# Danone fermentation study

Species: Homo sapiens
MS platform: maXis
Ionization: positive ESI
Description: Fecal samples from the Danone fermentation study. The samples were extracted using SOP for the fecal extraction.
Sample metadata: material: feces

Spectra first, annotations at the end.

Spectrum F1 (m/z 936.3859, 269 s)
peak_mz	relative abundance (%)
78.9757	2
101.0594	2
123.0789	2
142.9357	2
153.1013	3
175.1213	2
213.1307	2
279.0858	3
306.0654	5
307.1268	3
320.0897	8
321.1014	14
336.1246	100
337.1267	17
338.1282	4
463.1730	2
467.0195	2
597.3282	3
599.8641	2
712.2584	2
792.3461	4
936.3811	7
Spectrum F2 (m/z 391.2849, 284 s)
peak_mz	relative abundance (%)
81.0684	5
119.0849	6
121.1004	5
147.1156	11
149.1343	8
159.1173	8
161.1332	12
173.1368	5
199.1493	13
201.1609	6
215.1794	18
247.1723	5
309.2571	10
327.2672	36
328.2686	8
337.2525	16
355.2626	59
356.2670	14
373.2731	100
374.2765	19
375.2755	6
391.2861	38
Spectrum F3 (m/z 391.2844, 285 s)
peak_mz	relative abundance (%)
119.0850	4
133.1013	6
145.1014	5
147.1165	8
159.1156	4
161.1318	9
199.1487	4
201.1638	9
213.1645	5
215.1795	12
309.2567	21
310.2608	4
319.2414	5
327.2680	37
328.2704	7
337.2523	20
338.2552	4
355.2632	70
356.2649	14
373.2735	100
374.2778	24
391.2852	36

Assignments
F1 (936.3859): Unassigned.
F2 (391.2849): C24H38O4, [M+H]+: 12-Ketolithocholic acid or an isomer (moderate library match). CC(CCC(=O)O)C1CCC2C3CCC4CC(O)CCC4(C)C3CC(=O)C12C. Belongs to Lipids and lipid-like molecules > Steroids and steroid derivatives.
Peak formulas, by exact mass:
119.0849 C9H11+
121.1004 C9H13+
159.1173 C12H15+
161.1332 C12H17+
215.1794 C16H23+
309.2571 C23H33+ (loss of CH6O4)
327.2672 C23H35O+ (loss of CH2O2 + H2O)
337.2525 C24H33O+ (loss of 3 H2O)
355.2626 C24H35O2+ (loss of 2 H2O)
373.2731 C24H37O3+ (loss of H2O)
391.2861 C24H39O4+ (precursor)
F3 (391.2844): Formula C24H38O4, ion [M+H]+. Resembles 12-Ketolithocholic acid (C12CCC3CC(O)CCC3(C)C1CC(=O)C1(C)C(C(C)CCC(=O)O)CCC21) but not peak for peak; possibly an isomer. (Lipids and lipid-like molecules > Steroids and steroid derivatives).
Peak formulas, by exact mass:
119.0850 C9H11+
133.1013 C10H13+
145.1014 C11H13+
147.1165 C11H15+
159.1156 C12H15+
161.1318 C12H17+
199.1487 C15H19+
201.1638 C15H21+
213.1645 C16H21+
215.1795 C16H23+
309.2567 C23H33+ (loss of CH6O4)
319.2414 C24H31+ (loss of H8O4)
327.2680 C23H35O+ (loss of CH2O2 + H2O)
337.2523 C24H33O+ (loss of 3 H2O)
355.2632 C24H35O2+ (loss of 2 H2O)
373.2735 C24H37O3+ (loss of H2O)
391.2852 C24H39O4+ (precursor)
